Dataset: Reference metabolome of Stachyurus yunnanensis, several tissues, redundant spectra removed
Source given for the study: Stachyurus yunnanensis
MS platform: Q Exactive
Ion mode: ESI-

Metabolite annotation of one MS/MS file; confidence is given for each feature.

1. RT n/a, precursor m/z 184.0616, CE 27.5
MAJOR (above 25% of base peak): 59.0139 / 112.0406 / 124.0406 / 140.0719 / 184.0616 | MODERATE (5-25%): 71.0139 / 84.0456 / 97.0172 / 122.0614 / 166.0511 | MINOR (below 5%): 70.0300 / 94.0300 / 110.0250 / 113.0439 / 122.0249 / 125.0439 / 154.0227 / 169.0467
Composition C8H10NO4-; not identified further.
Peaks:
  184.0616 = precursor
  166.0511 = C8H8NO3-
  140.0719 = C7H10NO2-
  124.0406 = C6H6NO2-
  122.0614 = C7H8NO-
  112.0406 = C5H6NO2-
  94.0300 = C5H4NO-
  84.0456 = C4H6NO-
  71.0139 = C3H3O2-
  59.0139 = C2H3O2-

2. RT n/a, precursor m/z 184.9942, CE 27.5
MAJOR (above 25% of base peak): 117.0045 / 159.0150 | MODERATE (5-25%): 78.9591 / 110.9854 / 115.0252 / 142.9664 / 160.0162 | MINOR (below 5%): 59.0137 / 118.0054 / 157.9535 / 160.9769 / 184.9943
No annotation.

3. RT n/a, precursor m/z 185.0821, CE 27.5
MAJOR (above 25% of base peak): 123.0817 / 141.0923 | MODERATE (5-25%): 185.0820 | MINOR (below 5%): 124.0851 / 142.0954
Ion C9H13O4-, likely [M-H]- of C9H14O4; structure open.
Peaks:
  185.0820 = precursor
  141.0923 = C8H13O2-
  123.0817 = C8H11O-

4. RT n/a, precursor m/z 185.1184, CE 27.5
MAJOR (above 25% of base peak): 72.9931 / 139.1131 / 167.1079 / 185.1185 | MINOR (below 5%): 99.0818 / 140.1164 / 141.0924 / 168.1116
Composition C10H17O3-; not identified further.
Peaks:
  185.1185 = precursor
  167.1079 = C10H15O2-
  139.1131 = C9H15O-
  72.9931 = C2HO3-

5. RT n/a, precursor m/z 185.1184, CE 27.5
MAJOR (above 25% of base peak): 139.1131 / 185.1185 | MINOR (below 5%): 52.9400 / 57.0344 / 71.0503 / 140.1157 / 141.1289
Composition C10H17O3-; not identified further.
Peaks:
  185.1185 = precursor
  139.1131 = C9H15O-
  57.0344 = C3H5O-

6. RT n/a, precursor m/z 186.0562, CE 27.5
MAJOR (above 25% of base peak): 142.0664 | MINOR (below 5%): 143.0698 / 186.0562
Ion C11H8NO2-, likely [M-H]- of C11H9NO2; structure open.
Peaks:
  186.0562 = precursor
  142.0664 = C10H8N-
Possible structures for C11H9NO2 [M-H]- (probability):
  Indoleacrylic acid, O=C(O)C=Cc1c[nH]c2ccccc12: 0.41
  1-methyl-1,4-dihydrofuro[3,4-b]indol-3-one, CC1OC(=O)c2[nH]c3ccccc3c21: 0.04
  none of these: 0.55

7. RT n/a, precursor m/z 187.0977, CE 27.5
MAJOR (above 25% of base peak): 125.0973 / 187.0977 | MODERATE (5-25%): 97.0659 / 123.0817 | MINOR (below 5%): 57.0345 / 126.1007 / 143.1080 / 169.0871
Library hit: Azelaic acid; C9H16O4; [M-H]-; C(=O)(O)CCCCCCCC(=O)O. Lipid shorthand: FA 9:1;O2. A positional isomer or stereoisomer could give the same spectrum.
Peaks:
  187.0977 = precursor
  169.0871 = C9H13O3-
  143.1080 = C8H15O2-
  125.0973 = C8H13O-
  123.0817 = C8H11O-
  97.0659 = C6H9O-
  57.0345 = C3H5O-

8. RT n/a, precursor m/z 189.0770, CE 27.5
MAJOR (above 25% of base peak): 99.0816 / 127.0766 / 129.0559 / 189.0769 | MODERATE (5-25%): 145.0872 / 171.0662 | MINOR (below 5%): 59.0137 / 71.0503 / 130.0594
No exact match. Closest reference: 2-Isopropylmalic acid, CC(C)C(O)(CC(=O)O)C(=O)O ([M-H]- 175.0612), shifted by +14.0157 (+CH2). Likely C8H14O5, observed as [M-H]-. Most simply one more CH2 (methylated form or homolog), position undetermined.
Peaks:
  189.0769 = precursor
  171.0662 = C8H11O4-
  145.0872 = C7H13O3-
  129.0559 = C6H9O3-
  127.0766 = C7H11O2-
  99.0816 = C6H11O-
  71.0503 = C4H7O-
  59.0137 = C2H3O2-

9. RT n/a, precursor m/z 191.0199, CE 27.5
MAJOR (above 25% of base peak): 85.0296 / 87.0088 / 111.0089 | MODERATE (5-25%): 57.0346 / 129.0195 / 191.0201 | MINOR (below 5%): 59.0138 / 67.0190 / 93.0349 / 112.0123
Level 2: Citric acid | C6H8O7 | [M-H]- | O=C(O)CC(O)(CC(=O)O)C(=O)O.
Peaks:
  191.0201 = precursor
  129.0195 = C5H5O4-
  111.0089 = C5H3O3-
  87.0088 = C3H3O3-
  85.0296 = C4H5O2-
  57.0346 = C3H5O-

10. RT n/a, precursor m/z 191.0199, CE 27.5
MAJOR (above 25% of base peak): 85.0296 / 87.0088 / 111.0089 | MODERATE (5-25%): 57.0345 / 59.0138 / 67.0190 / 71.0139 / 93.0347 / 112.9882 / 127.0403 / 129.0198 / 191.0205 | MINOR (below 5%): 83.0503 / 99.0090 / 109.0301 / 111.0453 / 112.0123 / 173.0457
[M-H]- of Citric acid (C6H8O7); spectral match. O=C(O)CC(O)(CC(=O)O)C(=O)O Stereochemistry is not determined.
Peaks:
  191.0205 = precursor
  129.0198 = C5H5O4-
  111.0089 = C5H3O3-
  87.0088 = C3H3O3-
  85.0296 = C4H5O2-
  67.0190 = C4H3O-
  59.0138 = C2H3O2- acetate or sugar cross-ring ion
  57.0345 = C3H5O-

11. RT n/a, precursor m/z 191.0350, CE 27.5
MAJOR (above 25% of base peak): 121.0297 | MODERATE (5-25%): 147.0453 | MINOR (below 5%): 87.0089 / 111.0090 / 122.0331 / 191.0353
Ion C10H7O4-, likely [M-H]- of C10H8O4; structure open.
Peaks:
  191.0353 = precursor
  147.0453 = C9H7O2-
  121.0297 = C7H5O2-
  111.0090 = C5H3O3-

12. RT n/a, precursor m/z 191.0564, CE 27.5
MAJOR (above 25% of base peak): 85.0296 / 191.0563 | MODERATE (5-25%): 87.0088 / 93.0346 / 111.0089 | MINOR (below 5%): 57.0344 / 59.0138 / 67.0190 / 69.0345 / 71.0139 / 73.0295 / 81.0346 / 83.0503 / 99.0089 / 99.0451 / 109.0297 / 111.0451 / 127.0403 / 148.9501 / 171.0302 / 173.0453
C7H12O6, seen as [M-H]-. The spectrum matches Quinic acid, O=C(O)C1(O)CC(O)C(O)C(O)C1 (MSI level 2).
Peaks:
  191.0563 = precursor
  173.0453 = C7H9O5-
  127.0403 = C6H7O3-
  111.0451 = C6H7O2-
  109.0297 = C6H5O2-
  99.0451 = C5H7O2-
  93.0346 = C6H5O-
  87.0088 = C3H3O3-
  85.0296 = C4H5O2-
  83.0503 = C5H7O-
  81.0346 = C5H5O-
  73.0295 = C3H5O2-
  71.0139 = C3H3O2-
  69.0345 = C4H5O-
  67.0190 = C4H3O-
  59.0138 = C2H3O2- acetate or sugar cross-ring ion

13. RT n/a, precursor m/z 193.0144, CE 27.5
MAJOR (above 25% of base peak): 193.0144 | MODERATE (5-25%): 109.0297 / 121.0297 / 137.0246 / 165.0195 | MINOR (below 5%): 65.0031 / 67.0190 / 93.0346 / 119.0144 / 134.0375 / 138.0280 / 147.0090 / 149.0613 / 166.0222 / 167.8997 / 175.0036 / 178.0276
Composition C9H5O5-; not identified further.
Peaks:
  193.0144 = precursor
  165.0195 = C8H5O4-
  137.0246 = C7H5O3-
  121.0297 = C7H5O2-
  109.0297 = C6H5O2-
  93.0346 = C6H5O-

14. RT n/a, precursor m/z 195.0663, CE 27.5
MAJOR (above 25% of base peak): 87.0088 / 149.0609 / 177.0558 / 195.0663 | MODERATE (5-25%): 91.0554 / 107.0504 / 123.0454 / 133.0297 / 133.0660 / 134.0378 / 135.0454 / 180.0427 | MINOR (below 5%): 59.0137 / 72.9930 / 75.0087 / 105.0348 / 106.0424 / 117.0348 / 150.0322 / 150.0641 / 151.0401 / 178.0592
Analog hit: 4-Hydroxyphenyllactic acid | CC(O)(C(=O)O)c1ccc(O)cc1 | [M-H]- | delta +14.0157 | +CH2. Formula C10H12O4, [M-H]-. Likely change: one more CH2 (methylated form or homolog). The link is tentative.
Peaks:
  195.0663 = precursor
  177.0558 = C10H9O3-
  149.0609 = C9H9O2-
  135.0454 = C8H7O2-
  133.0660 = C9H9O-
  133.0297 = C8H5O2-
  123.0454 = C7H7O2-
  117.0348 = C8H5O-
  107.0504 = C7H7O-
  87.0088 = C3H3O3-
  72.9930 = C2HO3-

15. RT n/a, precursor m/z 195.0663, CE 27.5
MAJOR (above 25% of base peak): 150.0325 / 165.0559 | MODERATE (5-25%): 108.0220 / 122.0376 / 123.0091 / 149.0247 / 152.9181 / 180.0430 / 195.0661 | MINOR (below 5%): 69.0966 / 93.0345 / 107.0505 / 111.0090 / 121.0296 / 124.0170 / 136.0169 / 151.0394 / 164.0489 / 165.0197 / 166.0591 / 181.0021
Composition C10H11O4-; not identified further.
Peaks:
  195.0661 = precursor
  180.0430 = C9H8O4-•
  165.0559 = C9H9O3-
  150.0325 = C8H6O3-•
  149.0247 = C8H5O3-
  122.0376 = C7H6O2-•
  121.0296 = C7H5O2-
  93.0345 = C6H5O-

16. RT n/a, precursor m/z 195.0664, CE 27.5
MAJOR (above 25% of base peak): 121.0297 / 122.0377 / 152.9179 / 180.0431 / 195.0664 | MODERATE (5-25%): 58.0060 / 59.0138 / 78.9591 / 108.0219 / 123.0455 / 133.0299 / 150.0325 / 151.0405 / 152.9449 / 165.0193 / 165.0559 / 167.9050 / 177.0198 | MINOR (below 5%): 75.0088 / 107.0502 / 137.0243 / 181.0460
Composition C10H11O4-; not identified further. Likely class: Phenols.
Peaks:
  195.0664 = precursor
  180.0431 = C9H8O4-•
  165.0559 = C9H9O3-
  165.0193 = C8H5O4-
  151.0405 = C8H7O3-
  150.0325 = C8H6O3-•
  133.0299 = C8H5O2-
  123.0455 = C7H7O2-
  122.0377 = C7H6O2-•
  121.0297 = C7H5O2-
  107.0502 = C7H7O-
  59.0138 = C2H3O2-

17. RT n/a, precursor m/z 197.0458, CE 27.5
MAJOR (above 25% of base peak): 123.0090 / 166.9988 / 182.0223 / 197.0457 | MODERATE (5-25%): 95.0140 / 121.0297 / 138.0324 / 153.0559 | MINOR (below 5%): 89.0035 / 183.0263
Neutral formula C9H10O5 ([M-H]-); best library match Syringic acid, SMILES COc1cc(C(=O)O)cc(OC)c1O.
Peaks:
  197.0457 = precursor
  182.0223 = C8H6O5-•
  153.0559 = C8H9O3-
  138.0324 = C7H6O3-•
  121.0297 = C7H5O2-
  95.0140 = C5H3O2-

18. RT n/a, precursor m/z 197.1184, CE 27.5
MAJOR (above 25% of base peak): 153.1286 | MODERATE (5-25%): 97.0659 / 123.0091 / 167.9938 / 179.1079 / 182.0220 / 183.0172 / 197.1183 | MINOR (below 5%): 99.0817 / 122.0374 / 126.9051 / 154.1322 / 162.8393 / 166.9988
Composition C11H17O3-; not identified further.
Peaks:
  197.1183 = precursor
  179.1079 = C11H15O2-
  153.1286 = C10H17O-
  99.0817 = C6H11O-
  97.0659 = C6H9O-

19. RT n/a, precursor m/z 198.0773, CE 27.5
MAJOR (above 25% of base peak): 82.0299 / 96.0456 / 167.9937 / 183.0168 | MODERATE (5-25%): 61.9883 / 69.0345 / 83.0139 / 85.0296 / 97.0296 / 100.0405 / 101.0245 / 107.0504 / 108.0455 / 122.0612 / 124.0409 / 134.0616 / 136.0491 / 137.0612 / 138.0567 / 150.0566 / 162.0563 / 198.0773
Composition C9H12NO4-; not identified further.
Peaks:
  198.0773 = precursor
  162.0563 = C9H8NO2-
  150.0566 = C8H8NO2-
  138.0567 = C7H8NO2-
  137.0612 = C8H9O2-
  134.0616 = C8H8NO-
  124.0409 = C6H6NO2-
  122.0612 = C7H8NO-
  108.0455 = C6H6NO-
  107.0504 = C7H7O-
  101.0245 = C4H5O3-
  100.0405 = C4H6NO2-
  97.0296 = C5H5O2-
  96.0456 = C5H6NO-
  85.0296 = C4H5O2-
  83.0139 = C4H3O2-
  82.0299 = C4H4NO-
  69.0345 = C4H5O-

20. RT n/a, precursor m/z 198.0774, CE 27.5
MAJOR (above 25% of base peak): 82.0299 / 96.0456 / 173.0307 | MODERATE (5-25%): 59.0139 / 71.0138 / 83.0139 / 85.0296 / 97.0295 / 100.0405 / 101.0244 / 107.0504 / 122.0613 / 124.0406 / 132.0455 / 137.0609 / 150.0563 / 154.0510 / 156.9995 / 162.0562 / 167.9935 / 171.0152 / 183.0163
Composition C9H12NO4-; not identified further.
Peaks:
  162.0562 = C9H8NO2-
  154.0510 = C7H8NO3-
  150.0563 = C8H8NO2-
  137.0609 = C8H9O2-
  132.0455 = C8H6NO-
  124.0406 = C6H6NO2-
  122.0613 = C7H8NO-
  107.0504 = C7H7O-
  101.0244 = C4H5O3-
  100.0405 = C4H6NO2-
  97.0295 = C5H5O2-
  96.0456 = C5H6NO-
  85.0296 = C4H5O2-
  83.0139 = C4H3O2-
  82.0299 = C4H4NO-
  71.0138 = C3H3O2-
  59.0139 = C2H3O2-

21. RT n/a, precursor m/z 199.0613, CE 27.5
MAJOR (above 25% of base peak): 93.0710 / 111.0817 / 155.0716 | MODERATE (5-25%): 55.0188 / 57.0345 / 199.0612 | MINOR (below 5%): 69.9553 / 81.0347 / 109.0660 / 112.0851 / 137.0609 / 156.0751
Ion C9H11O5-, likely [M-H]- of C9H12O5; structure open.
Peaks:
  199.0612 = precursor
  155.0716 = C8H11O3-
  137.0609 = C8H9O2-
  111.0817 = C7H11O-
  93.0710 = C7H9-
  57.0345 = C3H5O-
  55.0188 = C3H3O-

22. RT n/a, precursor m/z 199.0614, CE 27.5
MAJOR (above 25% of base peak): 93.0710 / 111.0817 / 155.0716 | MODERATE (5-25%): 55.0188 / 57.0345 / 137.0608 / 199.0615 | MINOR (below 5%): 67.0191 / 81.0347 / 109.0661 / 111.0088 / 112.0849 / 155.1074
Ion C9H11O5-, likely [M-H]- of C9H12O5; structure open.
Peaks:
  199.0615 = precursor
  155.0716 = C8H11O3-
  137.0608 = C8H9O2-
  111.0817 = C7H11O-
  93.0710 = C7H9-
  81.0347 = C5H5O-
  57.0345 = C3H5O-
  55.0188 = C3H3O-

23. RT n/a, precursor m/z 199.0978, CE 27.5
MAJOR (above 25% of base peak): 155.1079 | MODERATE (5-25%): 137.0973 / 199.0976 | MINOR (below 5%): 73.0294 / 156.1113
Composition C10H15O4-; not identified further.
Peaks:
  199.0976 = precursor
  155.1079 = C9H15O2-
  137.0973 = C9H13O-

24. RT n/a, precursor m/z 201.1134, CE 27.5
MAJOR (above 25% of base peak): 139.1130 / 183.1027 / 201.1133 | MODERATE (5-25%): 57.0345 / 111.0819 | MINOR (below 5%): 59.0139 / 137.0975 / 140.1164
C10H18O4, seen as [M-H]-. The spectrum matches Sebacic acid, O=C(O)CCCCCCCCC(=O)O (MSI level 2). Shorthand FA 10:1;O2.
Peaks:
  201.1133 = precursor
  183.1027 = C10H15O3-
  139.1130 = C9H15O-
  137.0975 = C9H13O-
  111.0819 = C7H11O-
  57.0345 = C3H5O-

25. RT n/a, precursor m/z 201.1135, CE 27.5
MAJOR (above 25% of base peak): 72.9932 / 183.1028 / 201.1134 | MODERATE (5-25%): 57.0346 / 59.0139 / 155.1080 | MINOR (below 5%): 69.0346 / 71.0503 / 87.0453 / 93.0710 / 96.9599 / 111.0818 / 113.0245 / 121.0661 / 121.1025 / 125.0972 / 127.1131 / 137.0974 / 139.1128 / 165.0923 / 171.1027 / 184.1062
Composition C10H17O4-; not identified further.
Peaks:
  201.1134 = precursor
  183.1028 = C10H15O3-
  165.0923 = C10H13O2-
  155.1080 = C9H15O2-
  139.1128 = C9H15O-
  137.0974 = C9H13O-
  127.1131 = C8H15O-
  121.0661 = C8H9O-
  111.0818 = C7H11O-
  93.0710 = C7H9-
  87.0453 = C4H7O2-
  72.9932 = C2HO3-
  71.0503 = C4H7O-
  69.0346 = C4H5O-
  59.0139 = C2H3O2-
  57.0346 = C3H5O-
